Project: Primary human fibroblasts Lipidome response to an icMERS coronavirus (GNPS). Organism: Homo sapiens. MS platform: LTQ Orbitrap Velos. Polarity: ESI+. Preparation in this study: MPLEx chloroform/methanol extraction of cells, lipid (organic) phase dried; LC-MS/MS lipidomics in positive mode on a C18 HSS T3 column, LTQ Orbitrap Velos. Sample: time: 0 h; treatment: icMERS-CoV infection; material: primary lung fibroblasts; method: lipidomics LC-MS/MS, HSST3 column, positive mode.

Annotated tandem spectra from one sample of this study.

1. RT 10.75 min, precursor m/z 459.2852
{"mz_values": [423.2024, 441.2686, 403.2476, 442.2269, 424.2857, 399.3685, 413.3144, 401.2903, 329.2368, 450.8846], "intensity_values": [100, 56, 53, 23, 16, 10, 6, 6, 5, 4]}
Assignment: Unassigned.

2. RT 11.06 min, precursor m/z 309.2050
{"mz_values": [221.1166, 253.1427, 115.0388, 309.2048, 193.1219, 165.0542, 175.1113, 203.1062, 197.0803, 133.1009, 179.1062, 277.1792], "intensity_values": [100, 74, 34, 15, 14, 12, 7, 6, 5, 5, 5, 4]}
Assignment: The ion is C18H29O4+. Estimated probability 0.99.
Peaks: m/z 115.0388 C5H7O3+; m/z 133.1009 C10H13+; m/z 165.0542 C9H9O3+; m/z 175.1113 C12H15O+; m/z 179.1062 C11H15O2+; m/z 193.1219 C12H17O2+; m/z 197.0803 C10H13O4+; m/z 221.1166 C13H17O3+ loss of C5H12O; m/z 253.1427 C14H21O4+ loss of C4H8; m/z 277.1792 C17H25O3+ loss of CH4O; m/z 309.2048 C18H29O4+ precursor

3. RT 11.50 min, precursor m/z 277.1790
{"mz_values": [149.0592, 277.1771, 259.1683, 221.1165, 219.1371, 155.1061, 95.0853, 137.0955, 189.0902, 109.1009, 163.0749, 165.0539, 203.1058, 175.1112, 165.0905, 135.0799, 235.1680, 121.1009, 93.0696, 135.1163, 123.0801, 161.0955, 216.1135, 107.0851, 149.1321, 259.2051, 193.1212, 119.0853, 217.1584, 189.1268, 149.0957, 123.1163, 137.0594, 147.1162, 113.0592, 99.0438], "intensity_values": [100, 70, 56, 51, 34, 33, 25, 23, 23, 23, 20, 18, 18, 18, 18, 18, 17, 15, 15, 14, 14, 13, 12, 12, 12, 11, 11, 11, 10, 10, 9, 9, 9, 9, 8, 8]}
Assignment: The ion is C17H25O3+. Estimated probability 0.93.
Peaks: m/z 93.0696 C7H9+; m/z 95.0853 C7H11+; m/z 99.0438 C5H7O2+; m/z 107.0851 C8H11+; m/z 109.1009 C8H13+; m/z 113.0592 C6H9O2+; m/z 119.0853 C9H11+; m/z 121.1009 C9H13+; m/z 123.0801 C8H11O+; m/z 123.1163 C9H15+; m/z 135.0799 C9H11O+; m/z 135.1163 C10H15+; m/z 137.0594 C8H9O2+; m/z 137.0955 C9H13O+; m/z 147.1162 C11H15+; m/z 149.0592 C9H9O2+; m/z 149.0957 C10H13O+; m/z 149.1321 C11H17+; m/z 155.1061 C9H15O2+; m/z 161.0955 C11H13O+; m/z 163.0749 C10H11O2+; m/z 165.0539 C9H9O3+; m/z 165.0905 C10H13O2+; m/z 175.1112 C12H15O+; m/z 189.0902 C12H13O2+ loss of C5H12O; m/z 189.1268 C13H17O+ loss of C4H8O2; m/z 193.1212 C12H17O2+ loss of C5H8O; m/z 203.1058 C13H15O2+ loss of C4H10O; m/z 216.1135 C14H16O2+•; m/z 217.1584 C15H21O+ loss of C2H4O2; m/z 219.1371 C14H19O2+ loss of C3H6O; m/z 221.1165 C13H17O3+ loss of C4H8; m/z 235.1680 C15H23O2+ loss of C2H2O; m/z 259.1683 C17H23O2+ loss of H2O; m/z 277.1771 C17H25O3+ precursor

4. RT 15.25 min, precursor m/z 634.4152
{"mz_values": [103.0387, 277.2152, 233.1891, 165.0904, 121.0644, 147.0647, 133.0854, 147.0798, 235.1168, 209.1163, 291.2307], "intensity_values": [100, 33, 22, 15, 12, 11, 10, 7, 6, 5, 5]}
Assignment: C32H60NO11+; most likely C32H56O11 as [M+NH4]+. No structure assigned. Estimated probability 0.92.
Peaks: m/z 103.0387 C4H7O3+; m/z 121.0644 C8H9O+; m/z 133.0854 C6H13O3+; m/z 147.0647 C6H11O4+; m/z 147.0798 C10H11O+; m/z 165.0904 C10H13O2+; m/z 209.1163 C12H17O3+; m/z 233.1891 C16H25O+; m/z 235.1168 C10H19O6+; m/z 277.2152 C18H29O2+; m/z 291.2307 C19H31O2+
Possible structures for C32H56O11 [M+NH4]+ (probability): CC(C)(C)CC(C)(C)c1ccc(OCCOCCOCCOCCOCCOCCOCCOCCOCC(=O)O)cc1 (in silico) (16%); CCCCCCCCc1ccc(OCCOCCOCCOCCOCCOCCOCCOCCOCC(=O)O)cc1 (7%); CCCCCCCCc1ccccc1OCCOCCOCCOCCOCCOCCOCCOCCOCC(=O)O (4%); something else (73%)

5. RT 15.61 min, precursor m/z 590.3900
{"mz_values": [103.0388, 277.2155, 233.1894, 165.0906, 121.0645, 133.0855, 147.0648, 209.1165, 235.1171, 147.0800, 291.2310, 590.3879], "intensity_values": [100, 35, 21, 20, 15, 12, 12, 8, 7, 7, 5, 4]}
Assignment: C30H56NO10+; most likely C30H52O10 as [M+NH4]+. No structure assigned. Likely class: Benzene and substituted derivatives. Estimated probability 0.98.
Peaks: m/z 103.0388 C4H7O3+; m/z 121.0645 C8H9O+; m/z 133.0855 C6H13O3+; m/z 147.0648 C6H11O4+; m/z 147.0800 C10H11O+; m/z 165.0906 C10H13O2+; m/z 209.1165 C12H17O3+; m/z 233.1894 C16H25O+; m/z 235.1171 C10H19O6+; m/z 277.2155 C18H29O2+; m/z 291.2310 C19H31O2+; m/z 590.3879 C30H56NO10+ precursor
Possible structures for C30H52O10 [M+NH4]+ (probability): CC(C)(C)CC(C)(C)c1ccc(OCCOCCOCCOCCOCCOCCOCCOCC(=O)O)cc1 (in silico) (20%); CCCCCCCCc1ccc(OCCOCCOCCOCCOCCOCCOCCOCC(=O)O)cc1 (8%); something else (72%)
